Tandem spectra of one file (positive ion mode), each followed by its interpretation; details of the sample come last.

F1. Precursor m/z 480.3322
(147.118) 284
(199.147) 262 = C15H19+
(209.133) 409 = C16H17+
(211.149) 270
(213.163) 351 = C16H21+
(227.142) 602 = C16H19O+
(227.177) 275 = C17H23+
(319.242) 539 = C24H31+ loss of C3H15NO6
(337.253) 1000 = C24H33O+ loss of C3H13NO5
(426.300) 410 = C27H40NO3+ loss of 3 H2O
Best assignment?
Level 3: C27H45NO6 | [M+H]+ | Ala-CA or isomer | CC(NC(=O)CCC(C)C1CCC2C3C(O)CC4CC(O)CCC4(C)C3CC(O)C12C)C(=O)O. RT = 4.8 min

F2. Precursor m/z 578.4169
(130.086) 172 = C6H12NO2+
(147.112) 393 = C6H15N2O2+
(186.123) 169 = C8H16N3O2+
(204.133) 333 = C8H18N3O3+
(542.396) 357 = C32H52N3O4+ loss of 2 H2O
(554.237) 183
(560.403) 1000 = C32H54N3O5+ loss of H2O
(561.403) 296
(575.325) 196
(578.418) 710 = precursor
Annotation?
C32H56N3O6+; most likely C32H55N3O6 as [M+H]+. No structure assigned. RT = 4.4 min.
Chance of each structure for C32H55N3O6 [M+H]+: CC(CCC(=O)NCC(=O)NC(CCCCN)C(=O)O)C1CCC2C3CCC4CC(O)CCC4(C)C3CC(O)C12C (0.20) | CC(CCC(=O)NCC(=O)NC(CCCCN)C(=O)O)C1CCC2C3CC(O)C4CC(O)CCC4(C)C3CCC12C (in silico) (0.07) | CC(CCC(=O)NCC(=O)NC(CCCCN)C(=O)O)C1CCC2C3C(O)CC4CC(O)CCC4(C)C3CCC12C (in silico) (0.05) | something else (0.68)

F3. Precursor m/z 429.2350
(169.108) 52 = C7H13N4O+
(185.092) 114 = C8H13N2O3+
(187.108) 57 = C8H15N2O3+
(213.082) 144 = C4H13N4O6+
(215.139) 1000 = C10H19N2O3+
(216.139) 155
(217.119) 88 = C9H17N2O4+
(225.132) 41
(295.127) 81 = C14H19N2O5+ loss of C5H14N2O2
(330.163) 45 = C14H24N3O6+ loss of C5H9NO
Which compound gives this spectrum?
C19H33N4O7+; most likely C19H32N4O7 as [M+H]+. No structure assigned. RT = 1.6 min.
Chance of each structure for C19H32N4O7 [M+H]+: CC(C)C(N)C(=O)NC(CC(=O)O)C(=O)N1CCCC1C(=O)NC(C(=O)O)C(C)C (in silico) (0.14) | CC(C)C(NC(=O)C1CCCN1C(=O)C(NC(=O)C(N)CC(=O)O)C(C)C)C(=O)O (in silico) (0.05) | something else (0.81)

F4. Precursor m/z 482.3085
(158.081) 239 = C7H12NO3+
(209.132) 297 = C16H17+
(211.148) 368 = C16H19+
(227.143) 347 = C16H19O+
(317.223) 569 = C24H29+ loss of C2H15NO7
(335.236) 1000 = C24H31O+ loss of C2H13NO6
(336.242) 301
(353.248) 361 = C24H33O2+ loss of C2H11NO5
(410.267) 476 = C26H36NO3+ loss of H8O4
(428.279) 277 = C26H38NO4+ loss of 3 H2O
Identity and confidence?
C26H44NO7+; most likely C26H43NO7 as [M+H]+. No structure assigned. Likely class: Steroids and steroid derivatives. RT = 3.7 min.
Chance of each structure for C26H43NO7 [M+H]+: CC(CCC(=O)NCC(=O)O)C1CCC2C3C(O)CC4C(O)C(O)CCC4(C)C3CC(O)C12C (0.06) | CC(CCC(=O)NCC(=O)O)C1CCC2C3C(O)C(O)C4CC(O)CCC4(C)C3CC(O)C12C (in silico) (0.05) | CC(CCC(=O)NCC(=O)O)C1CCC2C3C(O)CC4CC(O)CC(O)C4(C)C3CC(O)C12C (in silico) (0.03) | something else (0.86)

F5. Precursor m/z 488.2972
(213.158) 17
(227.149) 21
(337.249) 31
(412.286) 24 = C26H38NO3+ loss of H5NaO3
(413.263) 108 = C24H38NaO4+ loss of C2H5NO2
(414.270) 41
(470.286) 102 = C26H41NNaO5+ loss of H2O
(471.288) 28
(486.259) 28
(488.298) 1000 = precursor
What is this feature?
The ion is C26H43NNaO6+. Likely class: Steroids and steroid derivatives. RT = 4.6 min

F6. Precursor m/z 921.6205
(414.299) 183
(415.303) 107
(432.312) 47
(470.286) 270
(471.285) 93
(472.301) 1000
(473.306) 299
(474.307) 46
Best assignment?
The ion is C52H86N2NaO10+. Likely class: Steroids and steroid derivatives. RT = 5.1 min

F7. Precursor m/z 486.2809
(393.233) 48
(411.252) 162
(412.254) 44
(430.272) 18
(450.257) 68
(468.272) 374 = C26H39NNaO5+ loss of H2O
(469.277) 112
(470.289) 19
(484.204) 22
(486.283) 1000 = precursor
What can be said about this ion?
C26H41NNaO6+; most likely C26H41NO6 as [M+Na]+. No structure assigned. Likely class: Steroids and steroid derivatives. RT = 4.5 min.
Chance of each structure for C26H41NO6 [M+Na]+: 7-oxo-glycodeoxycholate, CC(CCC(=O)NCC(=O)O)C1CCC2C3C(=O)CC4CC(O)CCC4(C)C3CC(O)C12C (0.36) | something else (0.64)

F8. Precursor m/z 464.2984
(199.149) 189 = C15H19+
(209.132) 224 = C16H17+
(227.142) 410 = C16H19O+
(235.148) 206 = C18H19+
(253.157) 173 = C18H21O+
(317.225) 413 = C24H29+ loss of C2H13NO6
(335.235) 1000 = C24H31O+ loss of C2H11NO5
(336.236) 218
(353.246) 314 = C24H33O2+ loss of C2H9NO4
(410.267) 225 = C26H36NO3+ loss of 3 H2O
What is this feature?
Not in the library, but it fragments like glycocholic acid (CC(CCC(=O)NCC(=O)O)C1CCC2C3C(O)CC4CC(O)CCC4(C)C3CC(O)C12C) offset by -2.0157 = -H2. Formula C26H41NO6, [M+H]+. The scaffold is a hypothesis. RT = 4.2 min

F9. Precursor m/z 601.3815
(337.253) 15 = C24H33O+
(395.264) 9 = C23H36N2NaO2+
(413.268) 16
(470.285) 48 = C26H41NNaO5+ loss of C6H13NO2
(488.294) 159
(489.306) 39
(490.301) 10
(583.371) 37 = C32H52N2NaO6+ loss of H2O
(599.338) 13
(601.382) 1000 = precursor
What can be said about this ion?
C32H54N2NaO7+; most likely C32H54N2O7 as [M+Na]+. No structure assigned. Likely class: Steroids and steroid derivatives. RT = 5.0 min.
Chance of each structure for C32H54N2O7 [M+Na]+: CCC(C)C(NC(=O)CNC(=O)CCC(C)C1CCC2C3C(O)CC4CC(O)CCC4(C)C3CC(O)C12C)C(=O)O (in silico) (0.14) | something else (0.86)

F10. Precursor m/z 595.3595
(148.059) 882 = C5H10NO4+
(205.082) 497 = C7H13N2O5+
(295.244) 198
(319.240) 533 = C24H31+
(337.251) 981 = C24H33O+
(338.257) 334
(366.281) 217
(394.273) 1000
(395.278) 303
(412.283) 321 = C26H38NO3+ loss of C5H13NO6
Annotation?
C31H51N2O9+; most likely C31H50N2O9 as [M+H]+. No structure assigned. Likely class: Steroids and steroid derivatives. RT = 4.4 min.
Chance of each structure for C31H50N2O9 [M+H]+: CC(CCC(=O)NCC(=O)NC(CCC(=O)O)C(=O)O)C1CCC2C3C(O)CC4CC(O)CCC4(C)C3CC(O)C12C (in silico) (0.21) | something else (0.79)

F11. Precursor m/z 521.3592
(147.077) 646 = C5H11N2O3+
(201.162) 230 = C15H21+
(321.257) 700
(322.261) 216
(339.262) 1000 = C19H35N2O3+ loss of C10H14O3
(340.273) 375
(368.296) 316 = C25H38NO+ loss of C4H11NO5
(396.288) 897 = C26H38NO2+ loss of C3H11NO4
(397.288) 312
(414.294) 363
Annotation?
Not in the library, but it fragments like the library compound (CC(CCC(=O)NCC(=O)NCC(=O)O)C1CCC2C3CCC4CC(O)CCC4(C)C3CC(O)C12C) offset by +14.0157 = +CH2. That gives C29H48N2O6 ([M+H]+). Likely change: one more CH2 (methylated form or homolog). The link is tentative. RT = 4.9 min

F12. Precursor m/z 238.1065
(103.051) 131
(120.079) 1000 = C8H10N+ phenylalanine immonium
(121.084) 123
What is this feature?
[M+H]+ of C12H15NO4: N-lactoyl-phenylalanine, CC(O)C(=O)NC(Cc1ccccc1)C(=O)O. RT = 3.1 min.
Chance of each structure for C12H15NO4 [M+H]+: N-lactoyl-phenylalanine, CC(O)C(=O)NC(Cc1ccccc1)C(=O)O (0.92) | something else (0.08)

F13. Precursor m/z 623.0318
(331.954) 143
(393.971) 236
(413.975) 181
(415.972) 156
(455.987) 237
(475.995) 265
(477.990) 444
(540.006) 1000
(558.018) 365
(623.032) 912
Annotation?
Unknown. RT = 1.6 min

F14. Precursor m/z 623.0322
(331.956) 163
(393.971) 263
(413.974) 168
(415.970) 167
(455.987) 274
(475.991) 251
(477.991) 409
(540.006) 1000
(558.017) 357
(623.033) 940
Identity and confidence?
No annotation. RT = 0.6 min

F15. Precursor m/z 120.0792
(102.046) 117
(103.054) 1000 = C8H7+ loss of NH3
(104.061) 68
(105.056) 51
(118.057) 61
(120.080) 188 = precursor
Identity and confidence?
The ion is C8H10N+. RT = 0.4 min

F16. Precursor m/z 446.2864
(199.149) 370
(209.130) 262 = C16H17+
(227.142) 598 = C16H19O+
(235.148) 231 = C18H19+
(253.157) 211 = C18H21O+ loss of C8H19NO4
(317.226) 432 = C24H29+ loss of C2H11NO5
(335.235) 1000 = C24H31O+ loss of C2H9NO4
(336.236) 343
(353.248) 360 = C24H33O2+ loss of C2H7NO3
(410.269) 229 = C26H36NO3+ loss of 2 H2O
Identity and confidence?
The ion is C26H40NO5+. Likely class: Steroids and steroid derivatives. RT = 4.3 min

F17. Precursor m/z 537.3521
(147.075) 305 = C5H11N2O3+
(295.201) 187
(319.238) 488 = C19H31N2O2+
(337.251) 1000
(338.257) 271
(366.279) 205
(394.271) 701 = C26H36NO2+ loss of C3H13NO5
(395.276) 202
(412.281) 221 = C26H38NO3+ loss of C3H11NO4
(483.322) 197 = C29H43N2O4+ loss of 3 H2O
Annotation?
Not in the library, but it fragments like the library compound (CC(CCC(=O)NCC(=O)NCC(=O)O)C1CCC2C3C(O)CC4CC(O)CCC4(C)C3CC(O)C12C) offset by +14.0157 = +CH2. That gives C29H48N2O7 ([M+H]+). Suggests one more CH2 (methylated form or homolog). The formula is firmer than the structure. RT = 4.5 min

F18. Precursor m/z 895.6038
(277.139) 97 = C11H21N2O6+
(337.251) 177 = C24H33O+
(355.261) 245 = C24H35O2+
(356.270) 74
(412.284) 177 = C26H38NO3+
(430.294) 1000 = C26H40NO4+
(431.297) 231
(432.299) 72
(448.307) 319
(449.309) 84
Best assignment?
The ion is C52H83N2O10+. Likely class: Steroids and steroid derivatives. RT = 4.8 min

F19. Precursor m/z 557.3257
(125.993) 118
(126.020) 234 = C2H8NO3S+
(175.149) 115 = C10H23S+
(183.041) 1000
(201.167) 137 = C12H25S+
(321.257) 284
(322.263) 140
(339.270) 484
(340.274) 135
(396.286) 396 = C26H38NO2+ loss of C2H11NO5S
Annotation?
C28H49N2O7S+; most likely C28H48N2O7S as [M+H]+. No structure assigned. Likely class: Steroids and steroid derivatives. RT = 4.7 min.
Chance of each structure for C28H48N2O7S [M+H]+: CC(CCC(=O)NCC(=O)NCCS(=O)(=O)O)C1CCC2C3C(O)CC4CC(O)CCC4(C)C3CCC12C (in silico) (0.19) | CC(CCC(=O)NCC(=O)NCCS(=O)(=O)O)C1CCC2C3CCC4CC(O)CCC4(C)C3CC(O)C12C (0.09) | CC(CCC(=O)N(CCS(=O)(=O)O)CC(N)=O)C1CCC2C3CCC4CC(O)CCC4(C)C3CC(O)C12C (0.04) | something else (0.68)

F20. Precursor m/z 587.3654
(337.252) 15 = C24H33O+
(394.273) 12
(413.255) 16 = C22H37O7+ loss of C9H15N2Na
(470.285) 37
(488.299) 183
(489.302) 50
(569.364) 33
(570.350) 13
(585.319) 12
(587.366) 1000 = precursor
What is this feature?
C31H52N2NaO7+; most likely C31H52N2O7 as [M+Na]+. No structure assigned. Likely class: Steroids and steroid derivatives. Another ion of the same compound would help confirm this. RT = 4.8 min

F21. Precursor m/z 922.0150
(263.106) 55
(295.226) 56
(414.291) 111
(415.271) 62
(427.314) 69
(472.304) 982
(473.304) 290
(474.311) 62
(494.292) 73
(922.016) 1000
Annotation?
No confident match or formula. RT = 5.2 min

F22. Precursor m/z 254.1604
(125.070) 84 = C6H9N2O+ loss of C5H11N3O
(136.061) 83 = C5H6N5+ loss of C6H14O2
(167.118) 186 = C9H15N2O+ loss of C2H5N3O
(194.128) 66 = C10H16N3O+ loss of CH4N2O
(195.112) 1000 = C10H15N2O2+ loss of CH5N3
(196.114) 140
(254.159) 104 = precursor
Identity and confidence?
C11H20N5O2+; most likely C11H19N5O2 as [M+H]+. No structure assigned. RT = 0.4 min.
Chance of each structure for C11H19N5O2 [M+H]+: Verpacamide A, NC(N)=NCCCC1NC(=O)C2CCCN2C1=O (0.51) | something else (0.49)

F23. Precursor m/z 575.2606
(132.081) 125 = C9H10N+
(159.089) 69 = C10H11N2+
(187.087) 135 = C11H11N2O+
(188.068) 179
(205.095) 237 = C11H13N2O2+
(227.177) 90 = C17H23+
(246.124) 214
(274.106) 67
(302.147) 1000
(303.151) 204
Which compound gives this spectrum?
The ion is C30H35N6O6+. RT = 3.6 min

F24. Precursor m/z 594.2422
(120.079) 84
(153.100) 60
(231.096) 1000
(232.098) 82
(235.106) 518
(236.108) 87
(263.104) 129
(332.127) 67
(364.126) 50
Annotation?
Not annotated. RT = 2.5 min

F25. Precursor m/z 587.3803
(110.069) 262 = C5H8N3+
(156.045) 79 = C10H6NO+
(156.076) 1000 = C6H10N3O2+
(157.078) 81
(195.083) 103
(213.100) 371 = C13H13N2O+
(551.354) 191 = C32H47N4O4+ loss of 2 H2O
(569.370) 384 = C32H49N4O5+ loss of H2O
(570.380) 185
(587.386) 283
Best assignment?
C32H51N4O6+; most likely C32H50N4O6 as [M+H]+. No structure assigned. Likely class: Steroids and steroid derivatives. RT = 4.4 min.
Chance of each structure for C32H50N4O6 [M+H]+: CC(CCC(=O)NCC(=O)NC(Cc1cnc[nH]1)C(=O)O)C1CCC2C3CC(O)C4CC(O)CCC4(C)C3CCC12C (in silico) (0.11) | CC(CCC(=O)NCC(=O)NC(Cc1cnc[nH]1)C(=O)O)C1CCC2C3C(O)CC4CC(O)CCC4(C)C3CCC12C (in silico) (0.08) | something else (0.81)

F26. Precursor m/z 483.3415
(158.081) 112 = C7H12NO3+
(199.148) 165 = C15H19+
(209.132) 197 = C16H17+
(227.141) 219 = C16H19O+
(319.239) 278
(337.250) 618 = C24H33O+ loss of C2H14N2O5
(338.254) 229
(412.281) 1000 = C26H38NO3+ loss of H9NO3
(413.287) 245
(430.295) 176 = C26H40NO4+ loss of 2 H2O + NH3
Which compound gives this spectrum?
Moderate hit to glycocholic acid, C(=O)(CCC(C)C1CCC2C3C(O)CC4CC(O)CCC4(C)C3CC(O)C12C)NCC(=O)O; C26H43NO6 as [M+NH4]+. The formula is firmer than the structure. RT = 4.6 min

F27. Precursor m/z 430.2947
(158.081) 397 = C7H12NO3+
(159.116) 379 = C12H15+
(185.133) 764 = C14H17+
(187.151) 355
(199.148) 982 = C15H19+
(211.151) 365
(213.161) 1000 = C16H21+
(319.239) 478 = C24H31+ loss of C2H9NO4
(337.251) 690 = C24H33O+ loss of C2H7NO3
(412.275) 714
Identity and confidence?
The ion is C26H40NO4+. Likely class: Steroids and steroid derivatives. RT = 4.2 min

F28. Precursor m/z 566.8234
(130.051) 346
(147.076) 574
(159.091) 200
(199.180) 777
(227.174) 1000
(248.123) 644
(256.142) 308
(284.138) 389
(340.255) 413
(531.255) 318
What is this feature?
No annotation. RT = 4.0 min

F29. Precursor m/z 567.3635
(120.063) 237
(159.076) 689
(295.205) 184 = C21H27O+
(319.238) 401 = C19H31N2O2+
(337.252) 1000
(338.255) 216
(394.274) 604
(412.282) 309
(495.318) 435
(513.328) 183 = C30H45N2O5+ loss of 3 H2O
Annotation?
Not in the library, but it fragments like a known compound (CC(CCC(=O)NCC(=O)NCC(=O)O)C1CCC2C3C(O)CC4CC(O)CCC4(C)C3CC(O)C12C) offset by +44.0262 = +C2H4O. Likely C30H50N2O8, observed as [M+H]+. The formula is firmer than the structure. RT = 4.4 min

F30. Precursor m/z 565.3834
(129.101) 183
(175.107) 356 = C7H15N2O3+
(293.225) 183 = C22H29+
(319.241) 421
(337.251) 1000
(338.255) 267
(366.277) 219
(394.272) 797
(395.278) 273 = C23H39O5+ loss of C8H14N2O2
(412.284) 273
Annotation?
Level 3: related to the [M+H]+ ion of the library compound, CC(CCC(=O)NCC(=O)NCC(=O)O)C1CCC2C3C(O)CC4CC(O)CCC4(C)C3CC(O)C12C, with +C3H6 (+42.0470 Da). So [M+H]+ of C31H52N2O7. RT = 4.8 min

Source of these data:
Source given for the study: animalia
Acquired on: maXis
Preparation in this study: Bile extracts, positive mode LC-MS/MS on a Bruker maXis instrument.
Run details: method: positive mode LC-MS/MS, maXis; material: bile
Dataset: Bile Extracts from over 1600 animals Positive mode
Keywords: Bile Acids, Animals, Bile Salts
Accession: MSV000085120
